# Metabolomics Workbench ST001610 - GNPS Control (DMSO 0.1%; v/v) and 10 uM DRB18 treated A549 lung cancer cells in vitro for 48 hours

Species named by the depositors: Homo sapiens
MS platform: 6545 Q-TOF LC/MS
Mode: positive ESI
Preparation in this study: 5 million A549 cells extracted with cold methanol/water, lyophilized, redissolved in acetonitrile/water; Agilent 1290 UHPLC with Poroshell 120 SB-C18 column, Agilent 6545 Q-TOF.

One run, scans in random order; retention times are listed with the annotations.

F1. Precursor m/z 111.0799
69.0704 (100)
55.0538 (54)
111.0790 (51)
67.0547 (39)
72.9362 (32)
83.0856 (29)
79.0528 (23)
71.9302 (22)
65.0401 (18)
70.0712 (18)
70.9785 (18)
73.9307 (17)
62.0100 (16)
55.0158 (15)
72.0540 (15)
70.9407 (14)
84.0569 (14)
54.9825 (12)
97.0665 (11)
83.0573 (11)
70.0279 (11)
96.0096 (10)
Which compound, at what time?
The ion is C7H11O+. (p = 0.98). It comes off at 8.3 min.
Annotated peaks: 55.0538 C4H7+ (C3H4O lost); 67.0547 C5H7+ (C2H4O lost); 69.0704 C5H9+ (C2H2O lost); 79.0528 C6H7+ (CH4O lost); 83.0856 C6H11+ (CO lost); 111.0790 precursor

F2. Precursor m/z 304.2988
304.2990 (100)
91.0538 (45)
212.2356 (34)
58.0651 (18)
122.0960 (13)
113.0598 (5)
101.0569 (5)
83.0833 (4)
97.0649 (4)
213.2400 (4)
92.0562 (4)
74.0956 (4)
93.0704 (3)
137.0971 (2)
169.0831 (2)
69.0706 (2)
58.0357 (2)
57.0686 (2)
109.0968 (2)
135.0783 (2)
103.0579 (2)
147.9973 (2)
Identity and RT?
The ion is C21H38N+. Likely class: Benzene and substituted derivatives. (p = 1.00). It comes off at 13.9 min.
Annotated peaks: 57.0686 C4H9+; 58.0651 C3H8N+; 69.0706 C5H9+; 74.0956 C4H12N+; 91.0538 C7H7+; 93.0704 C7H9+; 122.0960 C8H12N+; 212.2356 C14H30N+ (C7H8 lost); 304.2990 precursor

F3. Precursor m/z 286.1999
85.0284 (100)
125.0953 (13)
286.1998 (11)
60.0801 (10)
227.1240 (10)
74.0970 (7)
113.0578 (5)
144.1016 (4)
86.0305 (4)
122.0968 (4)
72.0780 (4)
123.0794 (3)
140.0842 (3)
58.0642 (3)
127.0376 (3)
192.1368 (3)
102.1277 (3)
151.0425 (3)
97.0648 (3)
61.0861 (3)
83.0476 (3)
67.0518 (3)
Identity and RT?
The ion is C15H28NO4+. Likely class: Fatty Acyls. (p = 1.00). It comes off at 9.2 min.
Annotated peaks: 60.0801 C3H10N+; 74.0970 C4H12N+; 85.0284 C4H5O2+; 125.0953 C8H13O+; 144.1016 C7H14NO2+; 286.1998 precursor

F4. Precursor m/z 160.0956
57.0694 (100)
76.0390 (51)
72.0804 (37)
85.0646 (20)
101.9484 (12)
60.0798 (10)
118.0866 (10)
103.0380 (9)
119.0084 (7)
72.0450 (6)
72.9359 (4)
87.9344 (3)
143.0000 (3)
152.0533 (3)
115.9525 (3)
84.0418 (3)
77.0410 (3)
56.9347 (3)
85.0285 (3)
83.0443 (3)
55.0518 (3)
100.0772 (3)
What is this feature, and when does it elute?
Ion C7H14NO3+, likely [M+H]+ of C7H13NO3; structure open. Likely class: Carboxylic acids and derivatives. (p = 0.94). It comes off at 5.7 min.
Annotated peaks: 57.0694 C4H9+; 60.0798 C3H10N+; 72.0450 C3H6NO+ (C4H8O2 lost); 72.0804 C4H10N+ (C3H4O3 lost); 76.0390 C2H6NO2+ (C5H8O lost); 85.0646 C5H9O+ (C2H5NO2 lost); 103.0380 C4H7O3+ (C3H7N lost); 118.0866 C5H12NO2+ (C2H2O lost)
Possible structures for C7H13NO3 [M+H]+ (probability): 0.20 Gly-C5:0, CCCCC(=O)NCC(=O)O; 0.08 Isovalerylglycine, CC(C)CC(=O)NCC(=O)O; 0.72 not listed

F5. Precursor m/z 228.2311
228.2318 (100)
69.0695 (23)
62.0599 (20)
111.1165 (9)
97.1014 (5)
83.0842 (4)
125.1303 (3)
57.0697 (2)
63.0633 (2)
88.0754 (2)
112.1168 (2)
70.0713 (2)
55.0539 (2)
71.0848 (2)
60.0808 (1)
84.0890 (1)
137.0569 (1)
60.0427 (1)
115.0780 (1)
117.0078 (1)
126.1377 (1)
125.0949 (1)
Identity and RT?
Ion C14H30NO+, likely [M+H]+ of C14H29NO; structure open. (p = 0.94). It comes off at 8.8 min.
Annotated peaks: 55.0539 C4H7+; 57.0697 C4H9+; 60.0808 C3H10N+; 62.0599 C2H8NO+; 69.0695 C5H9+; 71.0848 C5H11+; 83.0842 C6H11+; 88.0754 C4H10NO+; 97.1014 C7H13+; 111.1165 C8H15+; 228.2318 precursor

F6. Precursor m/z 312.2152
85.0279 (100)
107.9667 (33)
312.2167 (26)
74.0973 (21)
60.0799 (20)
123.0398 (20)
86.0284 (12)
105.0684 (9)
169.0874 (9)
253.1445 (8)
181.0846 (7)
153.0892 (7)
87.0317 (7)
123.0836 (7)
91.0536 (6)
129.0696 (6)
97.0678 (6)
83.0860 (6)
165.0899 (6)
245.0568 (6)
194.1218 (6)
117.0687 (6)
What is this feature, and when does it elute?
[M+H]+ of CAR 10:2, C17H29NO4 (rule-based lipid annotation). It comes off at 10.7 min.
Annotated peaks: 60.0799 C3H10N+; 74.0973 C4H12N+; 83.0860 C6H11+; 85.0279 C4H5O2+; 91.0536 C7H7+; 117.0687 C9H9+; 129.0696 C10H9+; 165.0899 C10H13O2+; 181.0846 C10H13O3+; 253.1445 C14H21O4+ (C3H9N lost); 312.2167 precursor

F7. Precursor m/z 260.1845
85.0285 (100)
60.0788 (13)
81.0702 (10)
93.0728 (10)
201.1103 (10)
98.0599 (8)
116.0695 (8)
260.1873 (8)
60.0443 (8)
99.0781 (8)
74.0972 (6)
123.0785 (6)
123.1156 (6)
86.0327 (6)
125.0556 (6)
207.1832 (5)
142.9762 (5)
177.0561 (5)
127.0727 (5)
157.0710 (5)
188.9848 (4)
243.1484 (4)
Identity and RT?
The ion is C13H26NO4+. Likely class: Fatty Acyls. (p = 0.99). It comes off at 7.2 min.
Annotated peaks: 60.0443 C2H6NO+; 74.0972 C4H12N+; 81.0702 C6H9+; 85.0285 C4H5O2+; 98.0599 C5H8NO+; 116.0695 C5H10NO2+; 123.1156 C9H15+; 201.1103 C10H17O4+ (C3H9N lost); 260.1873 precursor

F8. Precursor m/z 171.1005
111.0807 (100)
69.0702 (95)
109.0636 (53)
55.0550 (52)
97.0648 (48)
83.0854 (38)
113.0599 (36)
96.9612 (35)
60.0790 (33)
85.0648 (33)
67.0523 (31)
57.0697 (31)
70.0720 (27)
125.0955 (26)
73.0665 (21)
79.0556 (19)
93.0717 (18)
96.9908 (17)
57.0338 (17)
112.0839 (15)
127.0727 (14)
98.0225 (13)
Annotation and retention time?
The ion is C9H15O3+. (p = 0.95). It comes off at 13.7 min.
Annotated peaks: 55.0550 C4H7+; 57.0338 C3H5O+; 57.0697 C4H9+; 69.0702 C5H9+; 83.0854 C6H11+ (C3H4O3 lost); 85.0648 C5H9O+ (C4H6O2 lost); 97.0648 C6H9O+ (C3H6O2 lost); 109.0636 C7H9O+ (C2H6O2 lost); 111.0807 C7H11O+ (C2H4O2 lost); 113.0599 C6H9O2+ (C3H6O lost); 125.0955 C8H13O+ (CH2O2 lost)

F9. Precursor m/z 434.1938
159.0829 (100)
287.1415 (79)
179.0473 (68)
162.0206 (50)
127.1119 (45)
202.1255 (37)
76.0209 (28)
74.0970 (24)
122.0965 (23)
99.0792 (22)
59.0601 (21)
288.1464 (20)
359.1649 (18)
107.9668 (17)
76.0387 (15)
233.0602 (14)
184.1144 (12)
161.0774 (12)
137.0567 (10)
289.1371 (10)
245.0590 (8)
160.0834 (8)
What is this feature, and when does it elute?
Ion C18H32N3O7S+, likely [M+H]+ of C18H31N3O7S; structure open. Likely class: Carboxylic acids and derivatives. (p = 0.93). It comes off at 10.0 min.
Annotated peaks: 59.0601 C2H7N2+; 74.0970 C4H12N+; 76.0209 C2H6NS+; 76.0387 C2H6NO2+; 122.0965 C8H12N+; 127.1119 C8H15O+; 137.0567 C3H9N2O4+; 159.0829 C8H15OS+; 179.0473 C5H11N2O3S+; 184.1144 C10H18NS+; 202.1255 C10H20NOS+; 245.0590 C9H13N2O4S+; 287.1415 C13H23N2O3S+; 359.1649 C16H27N2O5S+ (C2H5NO2 lost)
Possible structures for C18H31N3O7S [M+H]+ (probability): 0.21 CCCCCC(=O)CCSCC(NC(=O)CCC(N)C(=O)O)C(=O)NCC(=O)O (in silico); 0.79 not listed

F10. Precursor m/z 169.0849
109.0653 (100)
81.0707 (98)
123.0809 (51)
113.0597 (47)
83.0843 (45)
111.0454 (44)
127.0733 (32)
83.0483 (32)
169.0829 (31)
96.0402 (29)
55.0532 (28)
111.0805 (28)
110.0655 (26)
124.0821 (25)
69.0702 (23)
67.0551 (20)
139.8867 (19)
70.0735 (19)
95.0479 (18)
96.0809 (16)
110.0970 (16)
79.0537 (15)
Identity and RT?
The ion is C9H13O3+. (p = 0.98). It comes off at 13.3 min.
Annotated peaks: 55.0532 C4H7+; 67.0551 C5H7+; 69.0702 C5H9+; 79.0537 C6H7+ (C3H6O3 lost); 81.0707 C6H9+ (C3H4O3 lost); 83.0483 C5H7O+ (C4H6O2 lost); 83.0843 C6H11+ (C3H2O3 lost); 95.0479 C6H7O+ (C3H6O2 lost); 109.0653 C7H9O+ (C2H4O2 lost); 111.0805 C7H11O+ (C2H2O2 lost); 113.0597 C6H9O2+ (C3H4O lost); 123.0809 C8H11O+ (CH2O2 lost)

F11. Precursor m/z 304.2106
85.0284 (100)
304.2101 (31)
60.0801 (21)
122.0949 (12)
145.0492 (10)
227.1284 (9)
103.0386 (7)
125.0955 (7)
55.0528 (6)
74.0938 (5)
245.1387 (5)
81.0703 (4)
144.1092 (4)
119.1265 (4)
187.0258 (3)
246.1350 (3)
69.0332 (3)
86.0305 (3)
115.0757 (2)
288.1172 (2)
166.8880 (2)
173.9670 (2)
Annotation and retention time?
Fragments are those of a acylcarnitine. Mass fits CAR 8:0;O, C15H29NO5, as [M+H]+. Only the carbons, unsaturation and extra oxygens of the chain are known. It comes off at 8.0 min.
Annotated peaks: 55.0528 C4H7+; 60.0801 C3H10N+; 81.0703 C6H9+; 85.0284 C4H5O2+; 103.0386 C4H7O3+; 125.0955 C8H13O+; 145.0492 C6H9O4+; 227.1284 C12H19O4+ (C3H11NO lost); 245.1387 C12H21O5+ (C3H9N lost); 304.2101 precursor

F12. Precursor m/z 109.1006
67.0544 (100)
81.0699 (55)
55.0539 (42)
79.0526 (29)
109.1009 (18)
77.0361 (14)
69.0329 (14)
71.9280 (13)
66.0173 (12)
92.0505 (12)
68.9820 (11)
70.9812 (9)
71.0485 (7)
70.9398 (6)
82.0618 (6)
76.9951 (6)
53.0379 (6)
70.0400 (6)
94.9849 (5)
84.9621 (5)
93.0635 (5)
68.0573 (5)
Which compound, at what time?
The ion is C8H13+. This ion alone may not settle the call. (p = 0.94). It comes off at 9.4 min.
Annotated peaks: 53.0379 C4H5+ (C4H8 lost); 55.0539 C4H7+ (C4H6 lost); 67.0544 C5H7+ (C3H6 lost); 81.0699 C6H9+ (C2H4 lost); 109.1009 precursor

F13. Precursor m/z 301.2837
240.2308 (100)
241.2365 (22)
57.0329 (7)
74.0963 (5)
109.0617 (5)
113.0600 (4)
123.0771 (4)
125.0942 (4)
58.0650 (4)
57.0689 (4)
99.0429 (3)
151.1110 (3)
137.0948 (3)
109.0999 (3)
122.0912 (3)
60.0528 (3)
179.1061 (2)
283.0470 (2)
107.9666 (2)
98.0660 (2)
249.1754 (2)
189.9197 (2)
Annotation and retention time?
The ion is C17H37N2O2+. (p = 1.00). It comes off at 13.6 min.
Annotated peaks: 57.0329 C3H5O+; 74.0963 C4H12N+; 113.0600 C6H9O2+; 240.2308 C15H30NO+ (C2H7NO lost)
Possible structures for C17H36N2O2 [M+H]+ (probability): 0.23 lauramidopropyl dimethylamine oxide, CCCCCCCCCCCC(=O)NCCC[N+](C)(C)[O-]; 0.77 not listed

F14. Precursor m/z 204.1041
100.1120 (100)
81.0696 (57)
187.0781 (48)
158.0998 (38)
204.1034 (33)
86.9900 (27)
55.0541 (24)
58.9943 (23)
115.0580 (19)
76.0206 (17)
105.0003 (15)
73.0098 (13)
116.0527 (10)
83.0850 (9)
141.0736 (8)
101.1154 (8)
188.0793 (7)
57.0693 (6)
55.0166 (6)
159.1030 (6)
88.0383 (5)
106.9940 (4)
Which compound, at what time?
The ion is C9H18NO2S+. Likely class: Carboxylic acids and derivatives. (p = 1.00). It comes off at 9.6 min.
Annotated peaks: 55.0166 C3H3O+; 55.0541 C4H7+; 57.0693 C4H9+; 58.9943 C2H3S+; 73.0098 C3H5S+; 76.0206 C2H6NS+; 81.0696 C6H9+; 83.0850 C6H11+; 86.9900 C3H3OS+; 88.0383 C3H6NO2+; 100.1120 C6H14N+; 105.0003 C3H5O2S+ (C6H13N lost); 115.0580 C6H11S+ (C3H7NO2 lost); 116.0527 C5H10NS+ (C4H8O2 lost); 141.0736 C8H13S+ (CH5NO2 lost); 158.0998 C8H16NS+ (CH2O2 lost); 187.0781 C9H15O2S+ (NH3 lost); 204.1034 precursor

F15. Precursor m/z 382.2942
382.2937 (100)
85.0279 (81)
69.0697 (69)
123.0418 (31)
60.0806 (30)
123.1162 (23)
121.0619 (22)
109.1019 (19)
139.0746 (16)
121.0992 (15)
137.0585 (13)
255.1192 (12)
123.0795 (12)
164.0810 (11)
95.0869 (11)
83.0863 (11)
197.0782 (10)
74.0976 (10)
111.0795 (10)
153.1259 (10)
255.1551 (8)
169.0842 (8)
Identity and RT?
acylcarnitine; CAR 15:2; C22H39NO4; [M+H]+. It comes off at 14.0 min.
Annotated peaks: 60.0806 C3H10N+; 69.0697 C5H9+; 74.0976 C4H12N+; 83.0863 C6H11+; 85.0279 C4H5O2+; 109.1019 C8H13+; 111.0795 C7H11O+; 123.0795 C8H11O+; 123.1162 C9H15+; 137.0585 C8H9O2+; 139.0746 C8H11O2+; 153.1259 C10H17O+; 382.2937 precursor
